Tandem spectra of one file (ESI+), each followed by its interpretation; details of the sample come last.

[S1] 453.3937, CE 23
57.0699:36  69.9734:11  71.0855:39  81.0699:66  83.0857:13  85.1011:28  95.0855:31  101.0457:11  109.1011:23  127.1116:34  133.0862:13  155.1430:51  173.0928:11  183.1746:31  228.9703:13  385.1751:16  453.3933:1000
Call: Ion formula C28H53O4+; adduct and structure open. Possibly formed in the source. Confidence 0.94. Retention 18.6 min.
Peak formulas, by exact mass: 57.0699 C4H9+; 71.0855 C5H11+; 81.0699 C6H9+; 83.0857 C6H11+; 85.1011 C6H13+; 95.0855 C7H11+; 109.1011 C8H13+; 127.1116 C8H15O+; 155.1430 C10H19O+; 183.1746 C12H23O+; 453.3933 C28H53O4+ (precursor)

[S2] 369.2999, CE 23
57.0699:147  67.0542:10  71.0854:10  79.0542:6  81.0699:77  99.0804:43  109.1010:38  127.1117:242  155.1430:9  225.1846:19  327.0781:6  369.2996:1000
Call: Ion formula C22H41O4+; adduct and structure open. Confidence 1.00. Retention 18.4 min.
Peak formulas, by exact mass: 57.0699 C4H9+; 67.0542 C5H7+; 71.0854 C5H11+; 81.0699 C6H9+; 99.0804 C6H11O+; 109.1010 C8H13+; 127.1117 C8H15O+; 225.1846 C14H25O2+; 369.2996 C22H41O4+ (precursor)

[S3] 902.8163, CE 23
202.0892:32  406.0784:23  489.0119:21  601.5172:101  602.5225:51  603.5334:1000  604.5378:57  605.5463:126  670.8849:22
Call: [M+NH4]+ of TG 54:3, C57H104O6 (rule-based lipid annotation). Retention 18.6 min.
Peak formulas, by exact mass: 601.5172 C39H69O4+; 603.5334 C39H71O4+

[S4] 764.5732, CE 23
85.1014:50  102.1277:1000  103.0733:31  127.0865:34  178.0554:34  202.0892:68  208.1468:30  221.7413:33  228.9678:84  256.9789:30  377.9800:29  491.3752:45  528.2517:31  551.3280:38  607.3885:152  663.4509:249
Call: Unassigned. Retention 18.2 min.

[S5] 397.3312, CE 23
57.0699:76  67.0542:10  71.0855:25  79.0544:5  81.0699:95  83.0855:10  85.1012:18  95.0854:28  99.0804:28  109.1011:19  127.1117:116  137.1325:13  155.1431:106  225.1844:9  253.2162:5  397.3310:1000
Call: Ion formula C24H45O4+; adduct and structure open. Possibly formed in the source. Confidence 0.99. Retention 18.6 min.
Peak formulas, by exact mass: 57.0699 C4H9+; 67.0542 C5H7+; 71.0855 C5H11+; 79.0544 C6H7+; 81.0699 C6H9+; 83.0855 C6H11+; 85.1012 C6H13+; 95.0854 C7H11+; 99.0804 C6H11O+; 109.1011 C8H13+; 127.1117 C8H15O+; 137.1325 C10H17+; 155.1431 C10H19O+; 225.1844 C14H25O2+; 253.2162 C16H29O2+; 397.3310 C24H45O4+ (precursor)

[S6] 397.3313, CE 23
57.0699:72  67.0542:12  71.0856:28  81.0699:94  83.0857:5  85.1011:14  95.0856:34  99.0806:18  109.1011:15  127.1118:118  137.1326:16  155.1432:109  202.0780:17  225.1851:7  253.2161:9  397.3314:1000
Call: Ion formula C24H45O4+; adduct and structure open. Likely class: Fatty Acyls. Possibly formed in the source. Confidence 0.99. Retention 18.3 min.
Peak formulas, by exact mass: 57.0699 C4H9+; 67.0542 C5H7+; 71.0856 C5H11+; 81.0699 C6H9+; 83.0857 C6H11+; 85.1011 C6H13+; 95.0856 C7H11+; 99.0806 C6H11O+; 109.1011 C8H13+; 127.1118 C8H15O+; 137.1326 C10H17+; 155.1432 C10H19O+; 225.1851 C14H25O2+; 253.2161 C16H29O2+; 397.3314 C24H45O4+ (precursor)

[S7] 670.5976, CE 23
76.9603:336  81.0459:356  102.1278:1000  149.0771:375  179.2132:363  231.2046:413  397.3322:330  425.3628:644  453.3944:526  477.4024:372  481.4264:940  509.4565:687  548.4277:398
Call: Ion formula C40H80NO6+; adduct and structure open. Confidence 0.99. Retention 18.2 min.
Peak formulas, by exact mass: 397.3322 C24H45O4+; 425.3628 C26H49O4+; 453.3944 C28H53O4+; 481.4264 C30H57O4+; 509.4565 C32H61O4+

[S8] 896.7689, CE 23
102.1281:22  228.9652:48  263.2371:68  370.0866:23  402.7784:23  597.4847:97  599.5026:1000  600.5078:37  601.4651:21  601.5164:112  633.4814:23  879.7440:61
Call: Lipid: TG 54:6 (C57H98O6, [M+NH4]+). Retention 18.4 min.
Peak formulas, by exact mass: 263.2371 C18H31O+; 599.5026 C39H67O4+; 879.7440 C57H99O6+ (loss of NH3)

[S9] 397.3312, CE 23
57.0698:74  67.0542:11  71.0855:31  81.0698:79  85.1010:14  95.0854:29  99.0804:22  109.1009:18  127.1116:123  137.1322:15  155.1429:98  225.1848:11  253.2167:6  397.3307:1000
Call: Ion formula C24H45O4+; adduct and structure open. Possibly formed in the source. Confidence 0.99. Retention 18.4 min.
Peak formulas, by exact mass: 57.0698 C4H9+; 67.0542 C5H7+; 71.0855 C5H11+; 81.0698 C6H9+; 85.1010 C6H13+; 95.0854 C7H11+; 99.0804 C6H11O+; 109.1009 C8H13+; 127.1116 C8H15O+; 137.1322 C10H17+; 155.1429 C10H19O+; 225.1848 C14H25O2+; 253.2167 C16H29O2+; 397.3307 C24H45O4+ (precursor)

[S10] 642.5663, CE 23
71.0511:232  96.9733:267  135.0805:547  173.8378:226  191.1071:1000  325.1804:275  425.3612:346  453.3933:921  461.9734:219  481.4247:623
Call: Best ion formula, uncertain: C38H76NO6+. Retention 18.4 min.
Peak formulas, by exact mass: 135.0805 C9H11O+; 191.1071 C12H15O2+; 425.3612 C26H49O4+; 453.3933 C28H53O4+; 481.4247 C30H57O4+

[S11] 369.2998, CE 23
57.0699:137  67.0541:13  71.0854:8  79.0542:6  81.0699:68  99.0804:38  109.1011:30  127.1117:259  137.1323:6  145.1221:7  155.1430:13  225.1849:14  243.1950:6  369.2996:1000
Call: Ion formula C22H41O4+; adduct and structure open. Possibly formed in the source. Confidence 1.00. Retention 18.6 min.
Peak formulas, by exact mass: 57.0699 C4H9+; 67.0541 C5H7+; 81.0699 C6H9+; 99.0804 C6H11O+; 109.1011 C8H13+; 127.1117 C8H15O+; 155.1430 C10H19O+; 225.1849 C14H25O2+; 369.2996 C22H41O4+ (precursor)

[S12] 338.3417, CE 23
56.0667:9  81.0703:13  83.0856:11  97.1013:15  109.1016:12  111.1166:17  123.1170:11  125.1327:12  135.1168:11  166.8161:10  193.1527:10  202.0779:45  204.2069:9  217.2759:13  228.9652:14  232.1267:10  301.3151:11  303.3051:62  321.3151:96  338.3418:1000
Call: Ion formula C22H44NO+; adduct and structure open. Confidence 1.00. Retention 18.5 min.
Peak formulas, by exact mass: 81.0703 C6H9+; 83.0856 C6H11+; 97.1013 C7H13+; 109.1016 C8H13+; 111.1166 C8H15+; 123.1170 C9H15+; 125.1327 C9H17+; 135.1168 C10H15+; 303.3051 C22H39+ (loss of H2O + NH3); 321.3151 C22H41O+ (loss of NH3); 338.3418 C22H44NO+ (precursor)

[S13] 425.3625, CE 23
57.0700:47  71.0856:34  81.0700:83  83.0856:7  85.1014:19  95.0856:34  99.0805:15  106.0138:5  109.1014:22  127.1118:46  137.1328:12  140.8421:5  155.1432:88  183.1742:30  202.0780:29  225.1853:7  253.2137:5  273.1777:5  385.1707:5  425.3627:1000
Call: Ion formula C26H49O4+; adduct and structure open. Possibly formed in the source. Confidence 1.00. Retention 18.3 min.
Peak formulas, by exact mass: 57.0700 C4H9+; 71.0856 C5H11+; 81.0700 C6H9+; 83.0856 C6H11+; 85.1014 C6H13+; 95.0856 C7H11+; 99.0805 C6H11O+; 109.1014 C8H13+; 127.1118 C8H15O+; 137.1328 C10H17+; 155.1432 C10H19O+; 183.1742 C12H23O+; 225.1853 C14H25O2+; 425.3627 C26H49O4+ (precursor)

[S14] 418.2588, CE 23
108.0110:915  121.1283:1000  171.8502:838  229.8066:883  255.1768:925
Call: Not annotated. Retention 18.7 min.

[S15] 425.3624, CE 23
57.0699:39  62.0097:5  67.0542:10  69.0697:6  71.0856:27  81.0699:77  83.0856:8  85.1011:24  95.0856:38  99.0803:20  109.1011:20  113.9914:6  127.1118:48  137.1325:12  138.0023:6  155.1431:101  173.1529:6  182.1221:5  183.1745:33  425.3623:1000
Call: Ion formula C26H49O4+; adduct and structure open. Possibly formed in the source. Confidence 1.00. Retention 18.6 min.
Peak formulas, by exact mass: 57.0699 C4H9+; 67.0542 C5H7+; 69.0697 C5H9+; 71.0856 C5H11+; 81.0699 C6H9+; 83.0856 C6H11+; 85.1011 C6H13+; 95.0856 C7H11+; 99.0803 C6H11O+; 109.1011 C8H13+; 127.1118 C8H15O+; 137.1325 C10H17+; 155.1431 C10H19O+; 173.1529 C10H21O2+; 183.1745 C12H23O+; 425.3623 C26H49O4+ (precursor)

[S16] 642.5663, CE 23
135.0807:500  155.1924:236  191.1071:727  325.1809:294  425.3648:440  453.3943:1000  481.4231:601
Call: Best ion formula, uncertain: C38H76NO6+. Retention 18.2 min.
Peak formulas, by exact mass: 135.0807 C9H11O+; 191.1071 C12H15O2+; 453.3943 C28H53O4+

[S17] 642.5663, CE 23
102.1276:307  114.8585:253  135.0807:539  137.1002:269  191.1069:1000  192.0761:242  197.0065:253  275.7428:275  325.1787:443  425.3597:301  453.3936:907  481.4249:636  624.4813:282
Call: Ion formula C38H76NO6+; adduct and structure open. Confidence 1.00. Retention 18.6 min.
Peak formulas, by exact mass: 135.0807 C9H11O+; 191.1069 C12H15O2+; 453.3936 C28H53O4+; 481.4249 C30H57O4+

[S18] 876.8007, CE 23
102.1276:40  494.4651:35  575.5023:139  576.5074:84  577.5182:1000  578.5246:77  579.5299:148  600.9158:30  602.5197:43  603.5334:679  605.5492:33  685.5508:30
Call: [M+NH4]+ of TG 52:2, C55H102O6 (rule-based lipid annotation). Retention 18.4 min.
Peak formulas, by exact mass: 102.1276 C6H16N+; 575.5023 C37H67O4+; 577.5182 C37H69O4+; 603.5334 C39H71O4+

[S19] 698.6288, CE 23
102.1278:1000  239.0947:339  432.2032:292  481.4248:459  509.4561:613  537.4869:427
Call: Ion formula C42H84NO6+; adduct and structure open. Likely class: Glycerolipids. Confidence 0.98. Retention 18.3 min.
Peak formulas, by exact mass: 481.4248 C30H57O4+; 509.4561 C32H61O4+; 537.4869 C34H65O4+

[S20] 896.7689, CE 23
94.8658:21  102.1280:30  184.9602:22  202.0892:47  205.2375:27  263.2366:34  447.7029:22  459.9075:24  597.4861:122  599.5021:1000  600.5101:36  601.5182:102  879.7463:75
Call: Lipid: TG 54:6 (C57H98O6, [M+NH4]+). Sum composition; the individual chains are not resolved. Retention 18.6 min.
Peak formulas, by exact mass: 597.4861 C39H65O4+; 599.5021 C39H67O4+; 601.5182 C39H69O4+

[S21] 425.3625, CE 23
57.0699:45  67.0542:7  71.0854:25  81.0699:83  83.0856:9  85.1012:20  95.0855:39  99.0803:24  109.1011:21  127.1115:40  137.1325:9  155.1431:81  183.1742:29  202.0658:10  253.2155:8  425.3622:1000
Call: Ion formula C26H49O4+; adduct and structure open. Possibly formed in the source. Confidence 1.00. Retention 18.4 min.
Peak formulas, by exact mass: 57.0699 C4H9+; 67.0542 C5H7+; 71.0854 C5H11+; 81.0699 C6H9+; 83.0856 C6H11+; 85.1012 C6H13+; 95.0855 C7H11+; 99.0803 C6H11O+; 109.1011 C8H13+; 127.1115 C8H15O+; 137.1325 C10H17+; 155.1431 C10H19O+; 183.1742 C12H23O+; 253.2155 C16H29O2+; 425.3622 C26H49O4+ (precursor)

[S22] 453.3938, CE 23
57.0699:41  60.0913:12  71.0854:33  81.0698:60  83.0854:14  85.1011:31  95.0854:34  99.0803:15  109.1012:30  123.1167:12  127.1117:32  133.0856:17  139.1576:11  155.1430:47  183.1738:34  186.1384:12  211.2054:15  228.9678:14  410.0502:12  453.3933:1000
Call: Ion formula C28H53O4+; adduct and structure open. Possibly formed in the source. Confidence 0.98. Retention 18.4 min.
Peak formulas, by exact mass: 57.0699 C4H9+; 71.0854 C5H11+; 81.0698 C6H9+; 83.0854 C6H11+; 85.1011 C6H13+; 95.0854 C7H11+; 99.0803 C6H11O+; 109.1012 C8H13+; 123.1167 C9H15+; 127.1117 C8H15O+; 155.1430 C10H19O+; 183.1738 C12H23O+; 211.2054 C14H27O+; 453.3933 C28H53O4+ (precursor)

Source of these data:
Organism: Homo sapiens
Mass spectrometer: Thermo Orbitrap Exploris 240
Preparation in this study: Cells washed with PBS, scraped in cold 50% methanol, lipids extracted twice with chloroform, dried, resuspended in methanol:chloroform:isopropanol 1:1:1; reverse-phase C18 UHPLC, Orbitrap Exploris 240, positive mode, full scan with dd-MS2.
Treatment: mock infection
Time: 48 hours post infection
Strain: HFF-hTERT fibroblasts
Material: cultured fibroblast cells
Sample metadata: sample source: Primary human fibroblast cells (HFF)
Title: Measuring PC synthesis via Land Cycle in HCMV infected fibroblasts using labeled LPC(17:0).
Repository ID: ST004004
